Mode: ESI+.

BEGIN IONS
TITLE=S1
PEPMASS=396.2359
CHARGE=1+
83.0487 100 C5H7O+
95.0851 6 C7H11+
97.0647 4 C6H9O+
109.1007 5 C8H13+
115.0748 21 C6H11O2+
121.1011 4 C9H13+
123.0797 5 C8H11O+
125.0598 4 C7H9O2+
140.1072 3
143.0699 26 C7H11O3+
161.1322 5 C12H17+
165.0908 3
172.1336 4
179.1426 25 C12H19O+
196.1703 3
219.1384 3
236.1649 5
254.1744 11 C14H24NO3+
END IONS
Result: Tentative composition C21H34NO6+. Estimated probability 0.53. Eluted at 12.6 min.

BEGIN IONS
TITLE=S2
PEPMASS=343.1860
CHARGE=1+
55.0545 11 C4H7+
57.0701 30 C4H9+
83.0851 34 C6H11+
89.0593 9 C4H9O2+
98.9837 49 H4O4P+
101.0956 50 C6H13O+
116.9944 6
124.9993 23 C2H6O4P+
143.0100 100 C2H8O5P+
143.0330 22 C6H7O4+
169.0252 9 C4H10O5P+
187.0362 14 C4H12O6P+
199.0722 30 C6H16O5P+
243.0984 58 C8H20O6P+
281.1031 4
283.1330 3
283.1698 4
297.1481 4
299.1649 4
325.2092 6
343.1911 24
END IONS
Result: Ion C14H32O7P+, likely [M+H]+ of C14H31O7P; structure open. Estimated probability 0.95. Eluted at 12.6 min.
Possible structures for C14H31O7P [M+H]+ (probability): bis(2-butoxyethyl) 2-hydroxyethyl phosphate, CCCCOCCOP(=O)(OCCO)OCCOCCCC: 0.30 | CCCCOCCOCCOP(=O)(O)OCCOCCCC (in silico): 0.11 | other: 0.59

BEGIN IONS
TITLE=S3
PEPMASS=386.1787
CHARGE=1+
67.0357 6
76.9952 4
96.9460 4
117.0541 70 C5H9O3+
149.0227 21 C8H5O3+
150.0265 5
163.0384 32 C9H7O3+
167.0338 8 C8H7O4+
193.0492 44 C10H9O4+
207.0643 9 C11H11O4+
230.0884 4
239.2789 4
253.1063 88 C13H17O5+
279.1216 49 C15H19O5+
283.0803 100 C13H15O7+
307.9447 4
326.1808 7
342.0687 4
345.8611 4
351.1422 4 C18H23O7+ (H2O + NH3 lost)
368.1908 11
368.2261 6
END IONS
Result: Ion C18H28NO8+, likely [M+NH4]+ of C18H24O8; structure open. Estimated probability 0.96. Eluted at 12.7 min.

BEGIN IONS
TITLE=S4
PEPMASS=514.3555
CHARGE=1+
59.0488 19 C3H7O+
103.0749 11 C5H11O2+
117.0906 9 C6H13O2+
131.0699 100 C6H11O3+
END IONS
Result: Ion C24H52NO10+, likely [M+NH4]+ of C24H48O10; structure open. Estimated probability 0.98. Eluted at 12.7 min.
Possible structures for C24H48O10 [M+NH4]+ (probability): CC(O)COC(C)COC(C)COC(C)COC(C)COC(C)COC(C)COC(C)C(=O)O (in silico): 0.16 | CC(O)COC(C)COC(C)COC(C)C(=O)OC(C)COC(C)COC(C)COC(C)CO: 0.08 | CC(O)COC(C)COC(C)COC(C)COC(C)COC(C)COC(C)COCCC(=O)O: 0.04 | other: 0.72

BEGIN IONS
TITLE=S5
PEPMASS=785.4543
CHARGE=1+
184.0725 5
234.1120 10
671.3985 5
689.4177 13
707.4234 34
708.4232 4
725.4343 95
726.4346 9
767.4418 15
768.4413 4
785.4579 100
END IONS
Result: No annotation. Eluted at 12.7 min.

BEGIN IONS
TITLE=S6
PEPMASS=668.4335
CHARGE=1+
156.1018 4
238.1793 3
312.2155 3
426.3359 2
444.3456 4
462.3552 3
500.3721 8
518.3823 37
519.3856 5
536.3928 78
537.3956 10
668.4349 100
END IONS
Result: Unknown. Eluted at 12.8 min.

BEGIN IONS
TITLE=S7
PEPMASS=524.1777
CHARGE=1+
95.0485 46 C6H7O+
96.0803 100 C6H10N+
97.0643 32 C6H9O+
114.0908 33 C6H12NO+
140.0703 26
162.0308 27 C4H5FN3O3+
186.0675 26 C7H9FN3O2+
221.1166 43
232.0727 29
295.1084 66
303.1232 26
312.0386 26
321.0876 39
335.0440 41
339.0971 31
375.0737 47 C17H8FN8O2+
378.0851 36 C16H9FN9O2+
382.0797 40
393.0858 58
418.1154 31
436.1269 59 C19H15FN9O3+ (C4H8O2 lost)
506.1649 35
END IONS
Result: C23H23FN9O5+ fits the precursor and fragments; [M+H]+ of C23H22FN9O5. Structure not assigned. Eluted at 12.9 min.

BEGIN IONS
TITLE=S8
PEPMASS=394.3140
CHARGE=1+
57.0332 46 C3H5O+
59.0488 14 C3H7O+
81.0696 7 C6H9+
97.0645 3
99.0800 35 C6H11O+
101.0955 7 C6H13O+
115.0750 25 C6H11O2+
117.0906 21 C6H13O2+
150.0257 3
157.1219 100 C9H17O2+
175.1321 4 C9H19O3+
190.0585 3
193.0491 7
194.0521 7
215.1639 4 C12H23O3+
349.2578 6 C18H37O6+ (C2H7N lost)
359.1425 4
359.1842 5
376.2831 7
377.1971 4
END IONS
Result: Ion C20H44NO6+, likely [M+NH4]+ of C20H40O6; structure open. Class: Organooxygen compounds. Estimated probability 0.94. Eluted at 13.1 min.
Possible structures for C20H40O6 [M+NH4]+ (probability): C=CCOCC(C)OCC(C)OCC(C)OCC(C)OCC(C)OCC (in silico): 0.08 | C=CCOC(C)COC(C)COC(C)COC(C)COC(C)COCC (in silico): 0.04 | other: 0.88

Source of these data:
Source given for the study: environmental samples
Acquired on: LTQ Orbitrap Elite
Extract: solid phase extraction, PPL 200 mg
Material: bulk seawater dissolved organic matter
Project: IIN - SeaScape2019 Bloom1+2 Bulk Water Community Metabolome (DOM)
